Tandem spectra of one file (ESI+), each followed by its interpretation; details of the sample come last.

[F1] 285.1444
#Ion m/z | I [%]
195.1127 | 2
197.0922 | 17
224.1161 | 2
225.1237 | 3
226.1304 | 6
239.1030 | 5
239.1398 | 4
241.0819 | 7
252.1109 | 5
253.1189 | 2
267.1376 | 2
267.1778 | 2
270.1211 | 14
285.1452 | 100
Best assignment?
[M+H]+ of C13H20N2O5; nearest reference CCC=NC1=C(OC)C(=NCC(=O)O)CC(O)(CO)C1, or a close isomer. The isomer Palythene (CC=CNC1=C(OC)C(=NCC(=O)O)CC(O)(CO)C1) fits about as well. tR 0.7 min.

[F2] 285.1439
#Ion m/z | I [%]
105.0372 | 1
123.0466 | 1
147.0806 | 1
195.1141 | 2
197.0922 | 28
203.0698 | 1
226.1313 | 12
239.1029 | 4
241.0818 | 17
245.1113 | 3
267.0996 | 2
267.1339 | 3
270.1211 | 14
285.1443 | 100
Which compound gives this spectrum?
[M+H]+, C13H20N2O5, C1C(NC=CC)=C(OC)C(=NCC(=O)O)CC1(O)CO, Palythene [level 2] Ambiguous: CCC=NC1=C(OC)C(=NCC(=O)O)CC(O)(CO)C1 fits too. Belongs to Organic acids and derivatives > Carboxylic acids and derivatives. tR 1.4 min.

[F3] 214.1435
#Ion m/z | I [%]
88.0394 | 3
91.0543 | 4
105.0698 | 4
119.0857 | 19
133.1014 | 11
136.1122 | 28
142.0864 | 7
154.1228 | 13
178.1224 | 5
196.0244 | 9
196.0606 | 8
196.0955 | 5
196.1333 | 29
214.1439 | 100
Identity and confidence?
Unassigned. tR 2.3 min.

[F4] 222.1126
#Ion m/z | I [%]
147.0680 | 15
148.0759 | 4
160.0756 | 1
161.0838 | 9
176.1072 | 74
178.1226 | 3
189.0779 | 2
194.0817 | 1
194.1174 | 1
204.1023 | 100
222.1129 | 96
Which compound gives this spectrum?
Unknown. tR 2.5 min.

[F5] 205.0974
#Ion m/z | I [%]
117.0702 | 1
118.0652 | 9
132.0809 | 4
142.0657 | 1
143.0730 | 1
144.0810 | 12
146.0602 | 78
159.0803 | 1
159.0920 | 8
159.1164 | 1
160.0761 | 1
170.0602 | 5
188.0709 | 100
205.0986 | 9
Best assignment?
[M+H]+ of Tryptophan (C11H12N2O2); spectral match. c12ccccc1[nH]cc2CC(N)C(=O)O The isomer O=C(O)CNCc1c[nH]c2ccccc12 fits about as well. (Organoheterocyclic compounds / Indoles and derivatives). tR 2.6 min.

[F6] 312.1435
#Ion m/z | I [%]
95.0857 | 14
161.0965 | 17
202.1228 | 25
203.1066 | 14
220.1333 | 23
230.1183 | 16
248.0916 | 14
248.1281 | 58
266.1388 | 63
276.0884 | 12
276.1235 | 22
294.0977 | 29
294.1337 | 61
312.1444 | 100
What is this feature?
Tentative: 3-Pyrrolidineacetic acid, 2-carboxy-4-[(1Z,3E,5R)-5-carboxy-1-methyl-1,3-hexadien-1-yl]-, (2S,3S,4S)- (C15H21NO6, [M+H]+), C(=O)(O)CC1C(C(C)=CC=CC(C)C(=O)O)CNC1C(=O)O, or a close isomer. tR 3.5 min.

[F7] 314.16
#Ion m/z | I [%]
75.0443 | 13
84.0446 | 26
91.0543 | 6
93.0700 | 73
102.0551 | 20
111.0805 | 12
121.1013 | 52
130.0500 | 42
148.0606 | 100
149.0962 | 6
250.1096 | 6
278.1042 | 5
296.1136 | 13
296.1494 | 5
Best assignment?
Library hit: CC(=CCNC(CCC(=O)O)C(=O)O)CCC=C(C)C(=O)O; C15H23NO6; [M+H]+. tR 3.6 min.

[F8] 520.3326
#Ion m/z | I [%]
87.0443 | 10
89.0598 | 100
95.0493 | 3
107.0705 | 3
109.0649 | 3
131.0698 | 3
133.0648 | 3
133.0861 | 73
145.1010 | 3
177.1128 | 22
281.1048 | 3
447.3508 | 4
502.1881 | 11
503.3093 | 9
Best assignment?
Formula C22H46O12, ion [M+NH4]+. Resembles undecaethylene glycol (OCCOCCOCCOCCOCCOCCOCCOCCOCCOCCOCCO) but not peak for peak; possibly an isomer. Compound class: Organooxygen compounds. tR 4.2 min.

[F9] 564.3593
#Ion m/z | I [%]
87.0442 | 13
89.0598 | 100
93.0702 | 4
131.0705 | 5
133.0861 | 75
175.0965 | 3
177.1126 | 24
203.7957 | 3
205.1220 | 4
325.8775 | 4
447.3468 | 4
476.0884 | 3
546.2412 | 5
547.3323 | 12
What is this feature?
Tentative: dodecaethylene glycol (C24H50O13, [M+NH4]+), C(COCCOCCOCCOCCOCCOCCO)OCCOCCOCCOCCOCCO, or a close isomer. tR 4.4 min.

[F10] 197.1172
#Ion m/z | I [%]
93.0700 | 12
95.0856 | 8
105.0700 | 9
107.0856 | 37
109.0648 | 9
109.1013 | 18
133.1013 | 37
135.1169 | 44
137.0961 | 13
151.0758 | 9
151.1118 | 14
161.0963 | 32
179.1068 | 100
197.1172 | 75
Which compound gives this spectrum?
Neutral losses: H2O (water) to 179.1068. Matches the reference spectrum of Loliolide. Formula C11H16O3, ion [M+H]+, structure CC1(C)CC(O)CC2(C)OC(=O)C=C12. Regioisomers cannot be ruled out by MS2. tR 4.5 min.

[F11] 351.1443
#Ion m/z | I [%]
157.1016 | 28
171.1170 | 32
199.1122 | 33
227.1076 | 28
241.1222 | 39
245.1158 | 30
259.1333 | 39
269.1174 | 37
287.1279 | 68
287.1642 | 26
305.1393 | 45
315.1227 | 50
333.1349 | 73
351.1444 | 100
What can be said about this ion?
Not annotated. tR 4.6 min.

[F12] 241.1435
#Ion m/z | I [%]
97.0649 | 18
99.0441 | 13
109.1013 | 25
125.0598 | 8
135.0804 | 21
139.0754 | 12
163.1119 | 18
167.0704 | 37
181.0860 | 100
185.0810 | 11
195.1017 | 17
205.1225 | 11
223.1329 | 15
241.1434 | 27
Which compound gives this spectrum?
No annotation. tR 4.8 min.

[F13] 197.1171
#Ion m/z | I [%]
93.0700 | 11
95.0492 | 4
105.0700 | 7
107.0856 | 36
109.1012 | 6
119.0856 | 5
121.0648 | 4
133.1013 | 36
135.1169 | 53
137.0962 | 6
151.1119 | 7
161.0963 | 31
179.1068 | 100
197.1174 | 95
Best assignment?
Loliolide, C11H16O3, [M+H]+, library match (level 2). SMILES O=C1C=C2C(C)(C)CC(O)CC2(C)O1. Compound class: Benzofurans. tR 4.9 min.

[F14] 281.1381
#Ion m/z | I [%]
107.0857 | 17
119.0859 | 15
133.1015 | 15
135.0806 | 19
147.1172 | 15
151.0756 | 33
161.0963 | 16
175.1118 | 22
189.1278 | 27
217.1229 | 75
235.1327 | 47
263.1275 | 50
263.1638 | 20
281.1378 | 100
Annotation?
Neutral losses: H2O (water) to 263.1275, CH2O2 (formic acid (or H2O + CO)) to 235.1327. Level 3: C15H20O5 | [M+H]+ | CC1C(=O)OC2C1CCC1(C)C(=O)C(=O)C(O)C(C)C21 or isomer. tR 6.3 min.

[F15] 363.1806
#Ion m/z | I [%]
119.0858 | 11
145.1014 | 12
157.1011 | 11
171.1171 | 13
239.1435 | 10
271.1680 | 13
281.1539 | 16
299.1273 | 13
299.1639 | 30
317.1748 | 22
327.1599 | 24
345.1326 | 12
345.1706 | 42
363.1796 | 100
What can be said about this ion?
Unknown. tR 6.4 min.

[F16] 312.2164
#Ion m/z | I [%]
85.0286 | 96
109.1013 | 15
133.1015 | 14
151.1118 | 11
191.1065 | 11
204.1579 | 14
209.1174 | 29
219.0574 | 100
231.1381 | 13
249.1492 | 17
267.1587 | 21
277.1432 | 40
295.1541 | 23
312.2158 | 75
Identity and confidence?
Level 3: CAR 10:2 | C17H29NO4 | [M+H]+. Double-bond position and branching are not determined. tR 6.7 min.

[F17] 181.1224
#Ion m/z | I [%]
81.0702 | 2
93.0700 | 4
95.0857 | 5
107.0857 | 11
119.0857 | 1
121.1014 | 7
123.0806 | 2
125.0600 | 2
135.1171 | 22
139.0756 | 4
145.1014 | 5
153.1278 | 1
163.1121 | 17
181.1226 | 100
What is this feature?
Fragments: 163.1121 C11H15O+, 139.0756 C8H11O2+, 135.1171 C10H15+, 121.1014 C9H13+, 107.0857 C8H11+, 95.0857 C7H11+. Neutral formula C11H16O2 ([M+H]+); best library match Dihydroactinidiolide, SMILES CC1(C)CCCC2(C)OC(=O)C=C12. (Benzofurans). tR 7.8 min.

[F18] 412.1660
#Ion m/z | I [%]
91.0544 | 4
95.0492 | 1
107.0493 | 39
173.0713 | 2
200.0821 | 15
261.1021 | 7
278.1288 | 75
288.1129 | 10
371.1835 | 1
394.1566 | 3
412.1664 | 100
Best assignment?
Characteristic ions: 107.0493 hydroxybenzyl. C25H21N3O3, seen as [M+H]+. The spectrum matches Coelenteramide, OC(Cc1ccc(O)cc1)=Nc1ncc(-c2ccc(O)cc2)nc1Cc1ccccc1 (MSI level 2). tR 7.9 min.

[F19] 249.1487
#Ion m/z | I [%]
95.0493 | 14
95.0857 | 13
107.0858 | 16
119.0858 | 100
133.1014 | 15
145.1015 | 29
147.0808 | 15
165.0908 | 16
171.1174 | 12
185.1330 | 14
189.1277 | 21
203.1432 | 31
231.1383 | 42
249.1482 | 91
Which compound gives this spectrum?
Neutral losses: H2O (water) to 231.1383, CH2O2 (formic acid (or H2O + CO)) to 203.1432. Formula C15H20O3, ion [M+H]+. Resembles Terrecyclic Acid (C=C1C(=O)CC2C3CCC(C(=O)O)C12CC3(C)C) but not peak for peak; possibly an isomer. The spectrum does not separate it from parthenolide (C=C1C(=O)OC2C1CCC(C)=CCCC1(C)OC21). tR 8.5 min.

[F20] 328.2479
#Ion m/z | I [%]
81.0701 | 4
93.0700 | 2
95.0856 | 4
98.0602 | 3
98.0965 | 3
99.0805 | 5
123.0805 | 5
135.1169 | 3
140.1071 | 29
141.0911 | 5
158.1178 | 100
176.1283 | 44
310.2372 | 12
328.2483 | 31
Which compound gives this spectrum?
C18H33NO4, [M+H]+: CC(C)CC1NC(=O)CCCCCCCC(C)OC(=O)CC1O or an isomer (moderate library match). tR 8.8 min.

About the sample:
Source given for the study: environmental samples
MS platform: Q Exactive
Method: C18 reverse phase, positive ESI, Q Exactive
Latitude and longitude as deposited: 34.85 N, 121.48 W
Extract: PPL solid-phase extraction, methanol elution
Material: seawater dissolved organic matter
Dataset: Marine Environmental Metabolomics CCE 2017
